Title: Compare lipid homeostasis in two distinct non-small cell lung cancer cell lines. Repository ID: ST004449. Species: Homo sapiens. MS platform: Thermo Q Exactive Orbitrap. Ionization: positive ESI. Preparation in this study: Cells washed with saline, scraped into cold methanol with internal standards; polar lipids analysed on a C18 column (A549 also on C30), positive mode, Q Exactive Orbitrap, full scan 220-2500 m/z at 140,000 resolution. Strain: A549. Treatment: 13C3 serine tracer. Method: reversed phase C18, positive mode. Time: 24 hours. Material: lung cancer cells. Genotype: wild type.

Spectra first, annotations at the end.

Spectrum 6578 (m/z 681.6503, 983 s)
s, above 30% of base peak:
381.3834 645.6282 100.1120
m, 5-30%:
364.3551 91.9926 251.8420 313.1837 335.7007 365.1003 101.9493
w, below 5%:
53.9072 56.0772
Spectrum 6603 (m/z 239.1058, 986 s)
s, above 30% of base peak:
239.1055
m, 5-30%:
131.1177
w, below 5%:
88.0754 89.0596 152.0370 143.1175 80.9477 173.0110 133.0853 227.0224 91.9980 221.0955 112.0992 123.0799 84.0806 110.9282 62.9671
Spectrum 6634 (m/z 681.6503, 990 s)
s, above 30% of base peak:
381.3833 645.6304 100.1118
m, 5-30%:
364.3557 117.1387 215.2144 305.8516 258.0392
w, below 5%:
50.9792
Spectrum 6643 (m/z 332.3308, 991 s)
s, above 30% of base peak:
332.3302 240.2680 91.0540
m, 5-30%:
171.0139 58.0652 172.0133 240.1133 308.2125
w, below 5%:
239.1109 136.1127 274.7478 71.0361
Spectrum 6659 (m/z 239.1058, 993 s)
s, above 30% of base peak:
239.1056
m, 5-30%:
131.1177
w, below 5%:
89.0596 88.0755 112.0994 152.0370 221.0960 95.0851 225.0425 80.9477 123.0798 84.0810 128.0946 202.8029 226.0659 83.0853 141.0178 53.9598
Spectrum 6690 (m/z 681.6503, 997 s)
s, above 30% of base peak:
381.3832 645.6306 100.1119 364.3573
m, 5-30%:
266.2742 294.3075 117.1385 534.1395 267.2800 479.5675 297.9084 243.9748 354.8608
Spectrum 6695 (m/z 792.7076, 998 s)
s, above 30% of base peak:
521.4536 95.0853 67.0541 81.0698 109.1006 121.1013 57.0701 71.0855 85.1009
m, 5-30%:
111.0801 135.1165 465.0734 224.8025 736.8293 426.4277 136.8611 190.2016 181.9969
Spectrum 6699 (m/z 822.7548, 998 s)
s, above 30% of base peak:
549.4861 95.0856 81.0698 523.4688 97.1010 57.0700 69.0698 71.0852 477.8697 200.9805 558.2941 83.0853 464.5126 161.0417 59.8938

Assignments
6578 (681.6503): Likely formula C42H84N2O4 ([M+H]+, ion C42H85N2O4+). Likely class: Fatty Acyls.
Possible structures for C42H84N2O4 [M+H]+ (probability): CCCCCCC(O)CCCCCCCCCCC(=O)NCCCCCCNC(=O)CCCCCCCCCCC(O)CCCCCC 30% | something else 70%
Fragment ions: 645.6282 C42H81N2O2+ | 381.3834 C24H49N2O+ | 100.1120 C6H14N+
6603 (239.1058): C8H18N2O4S, seen as [M+H]+; assigned to 4-(2-Hydroxyethyl)-1-piperazineethanesulfonic acid, O=S(=O)(O)CCN1CCN(CCO)CC1. Likely class: Diazinanes.
Possible structures for C8H18N2O4S [M+H]+ (probability): 4-(2-Hydroxyethyl)-1-piperazineethanesulfonic acid, O=S(=O)(O)CCN1CCN(CCO)CC1 95% | something else 5%
Fragment ions: 239.1055 precursor | 221.0955 C8H17N2O3S+ | 152.0370 C4H10NO3S+ | 143.1175 C7H15N2O+ | 133.0853 C6H13O3+ | 131.1177 C6H15N2O+ | 123.0799 C8H11O+ | 91.9980 CH2NO4+ | 89.0596 C4H9O2+ | 88.0754 C4H10NO+ | 84.0806 C5H10N+
6634 (681.6503): Likely formula C42H84N2O4 ([M+H]+, ion C42H85N2O4+). Likely class: Fatty Acyls.
Possible structures for C42H84N2O4 [M+H]+ (probability): CCCCCCC(O)CCCCCCCCCCC(=O)NCCCCCCNC(=O)CCCCCCCCCCC(O)CCCCCC 30% | something else 70%
Fragment ions: 645.6304 C42H81N2O2+ | 381.3833 C24H49N2O+ | 364.3557 C24H46NO+ | 117.1387 C6H17N2+ | 100.1118 C6H14N+
6643 (332.3308): Benzyl-dimethyl-tetradecylammonium, CCCCCCCCCCCCCC[N+](C)(C)Cc1ccccc1 or a close isomer (C23H42N, [M]+). Likely class: Benzene and substituted derivatives.
Possible structures for C23H42N [M]+ (probability): Benzyl-dimethyl-tetradecylammonium, CCCCCCCCCCCCCC[N+](C)(C)Cc1ccccc1 48% | something else 52%
Fragment ions: 332.3302 precursor | 240.2680 C16H34N+ | 136.1127 C9H14N+ | 91.0540 C7H7+ | 58.0652 C3H8N+
6659 (239.1058): C8H18N2O4S, seen as [M+H]+; assigned to 4-(2-Hydroxyethyl)-1-piperazineethanesulfonic acid, O=S(=O)(O)CCN1CCN(CCO)CC1. Likely class: Diazinanes.
Possible structures for C8H18N2O4S [M+H]+ (probability): 4-(2-Hydroxyethyl)-1-piperazineethanesulfonic acid, O=S(=O)(O)CCN1CCN(CCO)CC1 97% | something else 3%
Fragment ions: 239.1056 precursor | 221.0960 C8H17N2O3S+ | 152.0370 C4H10NO3S+ | 131.1177 C6H15N2O+ | 123.0798 C8H11O+ | 95.0851 C7H11+ | 89.0596 C4H9O2+ | 88.0755 C4H10NO+ | 84.0810 C5H10N+ | 83.0853 C6H11+
6690 (681.6503): Likely formula C42H84N2O4 ([M+H]+, ion C42H85N2O4+). Likely class: Fatty Acyls.
Possible structures for C42H84N2O4 [M+H]+ (probability): CCCCCCC(O)CCCCCCCCCCC(=O)NCCCCCCNC(=O)CCCCCCCCCCC(O)CCCCCC 30% | something else 70%
Fragment ions: 645.6306 C42H81N2O2+ | 381.3832 C24H49N2O+ | 364.3573 C24H46NO+ | 267.2800 C17H35N2+ | 117.1385 C6H17N2+ | 100.1119 C6H14N+
6695 (792.7076): Tentative composition C49H94NO6+.
Fragment ions: 521.4536 C33H61O4+ | 135.1165 C10H15+ | 121.1013 C9H13+ | 111.0801 C7H11O+ | 109.1006 C8H13+ | 95.0853 C7H11+ | 85.1009 C6H13+ | 81.0698 C6H9+ | 71.0855 C5H11+ | 67.0541 C5H7+ | 57.0701 C4H9+
6699 (822.7548): Tentative composition C51H100NO6+.
Fragment ions: 549.4861 C35H65O4+ | 97.1010 C7H13+ | 95.0856 C7H11+ | 83.0853 C6H11+ | 81.0698 C6H9+ | 71.0852 C5H11+ | 69.0698 C5H9+ | 57.0700 C4H9+
